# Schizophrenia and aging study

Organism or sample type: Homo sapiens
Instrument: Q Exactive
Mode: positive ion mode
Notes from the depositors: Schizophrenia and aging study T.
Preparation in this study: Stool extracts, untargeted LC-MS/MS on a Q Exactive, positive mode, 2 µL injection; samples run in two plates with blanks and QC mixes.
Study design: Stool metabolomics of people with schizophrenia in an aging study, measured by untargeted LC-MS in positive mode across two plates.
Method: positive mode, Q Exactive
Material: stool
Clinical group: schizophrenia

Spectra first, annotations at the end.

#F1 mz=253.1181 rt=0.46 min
60.0812 21 C3H10N+
70.0654 4 C4H8N+
72.0810 13 C4H10N+
84.0808 7 C5H10N+
110.0713 5
120.0809 100 C8H10N+
121.0842 10
123.0442 7 C7H7O2+
125.0599 5 C7H9O2+
126.0552 7 C6H8NO2+
136.0759 19 C8H10NO+
137.0461 25
149.0598 19 C9H9O2+
153.0547 20 C8H9O3+
162.0550 8 C9H8NO2+
165.0547 19 C9H9O3+
182.0813 29 C9H12NO3+
190.0500 23 C10H8NO3+
195.0657 18 C10H11O4+
213.9226 5
218.0446 21
236.1282 20
237.1325 4
253.1183 13 C12H17N2O4+ (precursor)
#F2 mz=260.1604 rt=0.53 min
83.0604 34 C4H7N2+
84.0444 32 C4H6NO+
84.0808 6 C5H10N+
86.0965 100 C5H12N+
87.0999 5
101.0709 7 C4H9N2O+
129.0660 23 C5H9N2O2+
132.1021 24 C6H14NO2+
143.1179 5 C7H15N2O+
145.0734 5
148.0605 10 C5H10NO4+
157.1335 4 C8H17N2O+
196.1448 21 C10H18N3O+
197.1288 76 C10H17N2O2+
198.1323 9
214.1440 14
225.1233 4 C11H17N2O3+
242.1497 100 C11H20N3O3+
243.1338 37 C11H19N2O4+
243.1529 13
244.1373 7
#F3 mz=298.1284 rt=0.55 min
69.0337 4 C4H5O+
87.0314 7
91.0541 14 C7H7+
108.0443 6
120.0809 42 C8H10N+
121.0842 5
130.0653 12 C9H8N+
131.0497 5 C9H7O+
131.0578 19
132.0809 19 C9H10N+
144.0809 10 C10H10N+
156.0807 11 C11H10N+
162.0912 4 C10H12NO+
166.0863 9 C9H12NO2+
174.0915 5 C11H12NO+
178.0864 4 C10H12NO2+
198.0916 14 C13H12NO+
216.1017 16 C13H14NO2+
234.1123 96 C13H16NO3+
235.1157 16
244.0965 8 C14H14NO3+
252.1230 14 C13H18NO4+
262.1072 84 C14H16NO4+
263.1107 15
280.1177 100 C14H18NO5+
281.1212 17
#F4 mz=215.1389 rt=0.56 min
70.0654 13 C4H8N+ pyrrolinium (proline/pyrrolidine immonium)
72.0810 58 C4H10N+ valine immonium
86.0964 8 C5H12N+
116.0707 100 C5H10NO2+ (piece *N1CCCC1C(=O)O)
117.0740 7
215.1389 13 C10H19N2O3+ (precursor)
#F5 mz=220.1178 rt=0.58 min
72.0446 8 C3H6NO+
85.0648 7 C5H9O+
90.0549 100 C3H8NO2+
98.0236 8 C4H4NO2+
103.0753 7 C5H11O2+ (piece *C(O)C(C)(C)CO)
116.0343 15 C4H6NO3+ (piece *C(=O)NCCC(=O)O)
124.0758 12 C7H10NO+
142.0863 6 C7H12NO2+
184.0970 21 C9H14NO3+
202.1076 28 C9H16NO4+
220.1178 30 C9H18NO5+ (precursor)
#F6 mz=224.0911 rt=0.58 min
70.0654 6 C4H8N+
85.0284 15 C4H5O2+
87.0441 10 C4H7O2+
91.0389 6 C3H7O3+
93.0700 7 C7H9+
103.0390 7 C4H7O3+
112.0371 6
113.9638 16
120.0809 26 C8H10N+
127.0391 9 C6H7O3+
132.0809 39 C9H10N+
133.0841 9
134.0965 7 C9H12N+
137.0459 9
137.9644 14
141.9588 23
145.0497 12 C6H9O4+
155.9747 32
156.9826 12
159.9690 10
163.0962 9
165.0545 12 C9H9O3+
177.9563 20
178.0863 100 C10H12NO2+
179.0896 13
200.9727 31
207.1131 7
224.0906 18 C11H14NO4+ (precursor)
#F7 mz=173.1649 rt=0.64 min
57.0703 6 C4H9+
72.0810 43 C4H10N+
85.0648 6 C5H9O+
86.0965 5 C5H12N+
87.0441 6
90.9476 5
97.0648 4
100.1121 7 C6H14N+
114.0914 8 C6H12NO+
115.0755 10
128.1435 4 C8H18N+
149.9405 5
149.9612 6
150.0143 5
156.1382 100 C9H18NO+
157.1416 11
173.1649 27 C9H21N2O+ (precursor)
#F8 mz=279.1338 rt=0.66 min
70.0654 9 C4H8N+ pyrrolinium (proline/pyrrolidine immonium)
116.0707 56 C5H10NO2+ (piece *N1CCCC1C(=O)O)
119.0493 5 C8H7O+
120.0809 24 C8H10N+ phenylalanine immonium
136.0760 100 C8H10NO+ tyrosine immonium
137.0792 4
262.1068 4 C14H16NO4+
279.1336 10 C14H19N2O4+ (precursor)
#F9 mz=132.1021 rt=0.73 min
69.0701 6 C5H9+
72.9373 20
74.0239 9 C2H4NO2+
86.0965 100 C5H12N+
87.0998 7
88.0393 6 C3H6NO2+
90.9476 7
106.9922 5
113.9638 14
122.0193 6
125.0027 4
132.1021 14 C6H14NO2+ (precursor)
#F10 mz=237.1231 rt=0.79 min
55.9349 4
84.0808 12 C5H10N+
89.0597 5
90.9766 17
94.0652 9 C6H8N+
106.0288 8 C6H4NO+
137.0460 6
148.1122 89 C10H14N+
149.1154 9
158.0964 14 C11H12N+
165.0659 7 C8H9N2O2+
175.1231 100 C11H15N2+
176.1072 7 C11H14NO+
176.1262 12
183.9123 4
193.1339 6 C11H17N2O+
213.9233 8
219.1126 5 C12H15N2O2+
237.1237 6 C12H17N2O3+ (precursor)
#F11 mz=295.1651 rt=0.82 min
53.9184 5
56.9917 6
72.9717 5
72.9738 5
77.0455 6
80.9479 10
84.0808 71 C5H10N+
90.9767 24
121.0650 16 C8H9O+
129.1024 96 C6H13N2O+
130.0865 33 C6H12NO2+
131.0708 6 C6H11O3+
139.8526 7
147.1131 22 C6H15N2O2+
149.0599 10 C9H9O2+
158.9641 10
189.0905 7 C12H13O2+
216.8902 7
232.1322 8
232.9234 7
267.9977 7
277.1542 9 C15H21N2O3+
278.1372 10
295.1652 100 C15H23N2O4+ (precursor)
#F12 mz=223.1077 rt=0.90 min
120.0809 100 C8H10N+ phenylalanine immonium
121.0842 10
155.9747 4
166.0862 60 C9H12NO2+ (piece *NC(Cc1ccccc1)C(=O)O)
167.0895 6
177.1023 19 C10H13N2O+
200.9725 5
#F13 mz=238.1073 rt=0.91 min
89.0597 8 C4H9O2+
123.0442 4 C7H7O2+
132.0810 41 C9H10N+
192.1021 100 C11H14NO2+
193.1056 18
193.1342 11
238.1074 9 C12H16NO4+ (precursor)
#F14 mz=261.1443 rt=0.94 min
72.0810 21
84.0445 27 C4H6NO+
86.0965 100 C5H12N+
87.0998 7
130.0502 12 C5H8NO3+
132.1021 68 C6H14NO2+
133.1055 5
162.0762 7
170.1177 4 C9H16NO2+
198.1127 15 C10H16NO3+
244.1180 11 C11H18NO5+
261.1439 18 C11H21N2O5+ (precursor)
#F15 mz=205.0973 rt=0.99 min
118.0652 7 C8H8N+
132.0810 4 C9H10N+
144.0809 12 C10H10N+
146.0601 78 C9H8NO+
147.0634 9
159.0916 8 C10H11N2+
170.0600 5 C11H8NO+
188.0708 100 C11H10NO2+
189.0742 15
#F16 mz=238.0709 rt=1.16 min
89.0597 12
133.0865 5
146.0602 42 C9H8NO+
164.0706 15 C9H10NO2+
174.0550 12 C10H8NO2+
192.0657 100 C10H10NO3+
193.0693 9
238.0708 9 C11H12NO5+ (precursor)
#F17 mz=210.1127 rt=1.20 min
50.0137 7
50.0586 7
50.8966 5
52.9371 6
62.0604 100 C2H8NO+
63.0638 9
80.9480 13
87.0440 11 C4H7O2+
89.0596 16
105.0335 29 C7H5O+
107.0491 93 C7H7O+
108.0525 11
136.0759 9 C8H10NO+
149.0597 51 C9H9O2+
150.0914 11 C9H12NO+
165.0925 7
166.0860 12 C9H12NO2+
182.8483 9
183.1400 8
192.1017 10 C11H14NO2+
210.1123 39 C11H16NO3+ (precursor)
#F18 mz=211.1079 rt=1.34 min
70.0654 12 C4H8N+
72.0810 100 C4H10N+
80.9479 10
83.0217 7
86.0965 7 C5H12N+
88.0756 12 C4H10NO+
88.9059 7
89.0595 8 C4H9O2+
96.0443 14 C5H6NO+
105.0335 25 C7H5O+
107.0489 9 C7H7O+
108.0443 14 C6H6NO+
120.0809 16 C8H10N+
122.0239 13 C6H4NO2+
122.0965 92 C8H12N+
123.1000 14
132.0810 10 C9H10N+
139.1232 28 C8H15N2+
148.0757 8 C9H10NO+
149.0598 36 C9H9O2+
150.0914 48 C9H12NO+
152.0342 40 C7H6NO3+
165.1024 7 C9H13N2O+
167.1179 23 C9H15N2O+
175.0867 13 C10H11N2O+
192.1020 8
194.0816 23 C10H12NO3+
211.1078 49 C10H15N2O3+ (precursor)
#F19 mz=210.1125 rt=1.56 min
69.0701 4 C5H9+
72.0811 29 C4H10N+
83.9034 4
87.0442 8 C4H7O2+
91.0874 5
96.0444 40 C5H6NO+
103.0396 4 C4H7O3+
105.0336 17 C7H5O+
113.8859 4
120.0809 9 C8H10N+
122.0238 5 C6H4NO2+
122.0964 28 C8H12N+
139.1233 8
149.0598 25 C9H9O2+
150.0631 5
150.0914 11 C9H12NO+
152.0343 11 C7H6NO3+
159.9438 4
167.1180 9
176.0586 4
192.1018 5 C11H14NO2+
194.0814 13 C10H12NO3+
210.1125 100 C11H16NO3+ (precursor)
#F20 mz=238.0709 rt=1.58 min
89.0597 8
90.9766 5
105.0334 5 C7H5O+
146.0602 53 C9H8NO+
147.0636 10
164.0703 17 C9H10NO2+
174.0551 18 C10H8NO2+
192.0657 100 C10H10NO3+
193.0693 12
220.0603 5 C11H10NO4+
238.0709 9 C11H12NO5+ (precursor)
#F21 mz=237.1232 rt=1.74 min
53.0205 4
55.9348 10
86.0964 7 C5H12N+
89.0595 7
90.9766 56
120.0809 59 C8H10N+
121.0841 7
133.0862 7
139.0616 4
146.0602 57 C9H8NO+
147.0631 5
156.9814 5
163.0750 6 C10H11O2+
164.0706 20 C9H10NO2+
166.0862 76 C9H12NO2+
167.0897 5
170.8961 4
174.0551 18 C10H8NO2+
183.9120 6
192.0656 100 C10H10NO3+
193.0696 7
201.9229 7
213.9225 28
237.1236 10 C12H17N2O3+ (precursor)
#F22 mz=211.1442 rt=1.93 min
57.9882 4
69.0701 4 C5H9+
70.0652 4 C4H8N+
78.0988 3
80.9480 9
81.0700 6 C6H9+
82.0652 41 C5H8N+
83.0216 11
84.0808 76 C5H10N+
86.0965 11 C5H12N+
88.0757 20 C4H10NO+
89.0597 10
105.0335 15 C7H5O+
115.1340 4
130.0863 41 C6H12NO2+
133.0860 7
148.1122 71 C10H14N+
149.0598 31
149.1156 8
166.1222 21 C10H16NO+
195.1232 7
211.1442 100 C11H19N2O2+ (precursor)

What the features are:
F1 (253.1181): Likely formula C12H16N2O4 ([M+H]+, ion C12H17N2O4+).
Possible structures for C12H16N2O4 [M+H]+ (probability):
  H-Phe-Ser-OH, NC(Cc1ccccc1)C(=O)NC(CO)C(=O)O: 0.09
  CC(N)C(=O)NC(Cc1ccc(O)cc1)C(=O)O: 0.05
  something else: 0.86
F2 (260.1604): Likely formula C11H21N3O4 ([M+H]+, ion C11H22N3O4+).
Possible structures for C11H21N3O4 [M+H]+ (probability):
  Gln-Ile, CCC(C)C(NC(=O)C(N)CCC(N)=O)C(=O)O: 0.10
  Gln-Leu, CC(C)CC(NC(=O)C(N)CCC(N)=O)C(=O)O: 0.06
  something else: 0.84
F3 (298.1284): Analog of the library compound (O=CC(NC(Cc1ccccc1)C(=O)O)C(O)C(O)C(O)CO); mass difference -30.0106, -CH2O. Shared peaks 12, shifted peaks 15. Ion C14H20NO6+, neutral C14H19NO6. The scaffold is a hypothesis.
F4 (215.1389): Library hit: Valylproline; C10H18N2O3; [M+H]+; CC(C)C(N)C(=O)N1CCCC1C(=O)O.
F5 (220.1178): [M+H]+ of pantothenic acid (C9H17NO5); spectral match. CC(C)(CO)C(O)C(=O)NCCC(=O)O
F6 (224.0911): Likely formula C11H13NO4 ([M+H]+, ion C11H14NO4+).
F7 (173.1649): Likely formula C9H20N2O ([M+H]+, ion C9H21N2O+). Likely class: Carboximidic acids and derivatives.
F8 (279.1338): tyrosyl-proline, C14H18N2O4, [M+H]+, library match (level 2). SMILES NC(Cc1ccc(O)cc1)C(=O)N1CCCC1C(=O)O
F9 (132.1021): Likely formula C6H13NO2 ([M+H]+, ion C6H14NO2+).
Possible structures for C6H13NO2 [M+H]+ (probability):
  Leucine, CC(C)CC(N)C(=O)O: 0.15
  Isoleucine, CCC(C)C(N)C(=O)O: 0.12
  Norleucine, CCCCC(N)C(=O)O: 0.05
  something else: 0.68
F10 (237.1231): Composition C12H17N2O3+; not identified further.
Possible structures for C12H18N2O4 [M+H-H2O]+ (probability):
  pyrraline, NC(CCCCn1c(C=O)ccc1CO)C(=O)O: 0.15
  something else: 0.85
F11 (295.1651): Likely formula C15H22N2O4 ([M+H]+, ion C15H23N2O4+). Likely class: Carboxylic acids and derivatives.
Possible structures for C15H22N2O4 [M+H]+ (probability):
  COc1cccc(CC(=O)NC(CCCCN)C(=O)O)c1 (in silico): 0.15
  something else: 0.85
F12 (223.1077): C11H14N2O3, seen as [M+H]+. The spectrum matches Glycyl-L-phenylalanine, C(c1ccccc1)C(NC(=O)CN)C(=O)O (MSI level 2). No standard was run, so an isomer is possible.
F13 (238.1073): Likely formula C12H15NO4 ([M+H]+, ion C12H16NO4+). Likely class: Carboxylic acids and derivatives.
Possible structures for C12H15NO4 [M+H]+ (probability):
  2-[(2-methoxyacetyl)amino]-3-phenylpropanoic acid, COCC(=O)NC(Cc1ccccc1)C(=O)O: 0.30
  2-(2-carboxyethylamino)-3-phenylpropanoic acid, O=C(O)CCNC(Cc1ccccc1)C(=O)O (in silico): 0.03
  something else: 0.67
F14 (261.1443): gamma-Glutamylleucine, C11H20N2O5, [M+H]+, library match (level 2). SMILES CC(C)CC(NC(=O)CCC(N)C(=O)O)C(=O)O No standard was run, so an isomer is possible. Belongs to Organic acids and derivatives / Carboxylic acids and derivatives.
F15 (205.0973): Putatively Tryptophan (C11H12N2O2, [M+H]+): NC(Cc1c[nH]c2ccccc12)C(=O)O Ambiguous: O=C(O)CNCc1c[nH]c2ccccc12 fits too. Belongs to Indoles and derivatives.
F16 (238.0709): Likely formula C11H11NO5 ([M+H]+, ion C11H12NO5+).
F17 (210.1127): Likely formula C11H15NO3 ([M+H]+, ion C11H16NO3+).
Possible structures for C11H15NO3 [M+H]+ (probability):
  N-(2-hydroxyethyl)-3-(4-hydroxyphenyl)propanamide, O=C(CCc1ccc(O)cc1)NCCO: 0.28
  NCCOC(=O)CCc1ccc(O)cc1 (in silico): 0.11
  something else: 0.61
F18 (211.1079): Likely formula C10H14N2O3 ([M+H]+, ion C10H15N2O3+).
Possible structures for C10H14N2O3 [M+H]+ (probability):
  NCCCCn1c(C=O)ccc1C(=O)O (in silico): 0.12
  something else: 0.88
F19 (210.1125): Composition C11H16NO3+; not identified further.
F20 (238.0709): Likely formula C11H11NO5 ([M+H]+, ion C11H12NO5+).
F21 (237.1232): Composition C12H17N2O3+; not identified further.
Possible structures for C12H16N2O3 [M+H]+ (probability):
  Ala-phe, CC(N)C(=O)NC(Cc1ccccc1)C(=O)O: 0.29
  2-(ethylcarbamoylamino)-3-phenylpropanoic acid, CCNC(=O)NC(Cc1ccccc1)C(=O)O: 0.08
  beta-Ala-Phe, NCCC(=O)NC(Cc1ccccc1)C(=O)O: 0.03
  something else: 0.60
F22 (211.1442): Composition C11H19N2O2+; not identified further. Likely class: Carboxylic acids and derivatives.
Possible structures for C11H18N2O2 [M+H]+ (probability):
  NC(CCCCNC1=CC=CC1)C(=O)O (in silico): 0.11
  NC(CCCCN1C=CC=CC1)C(=O)O (in silico): 0.06
  something else: 0.83
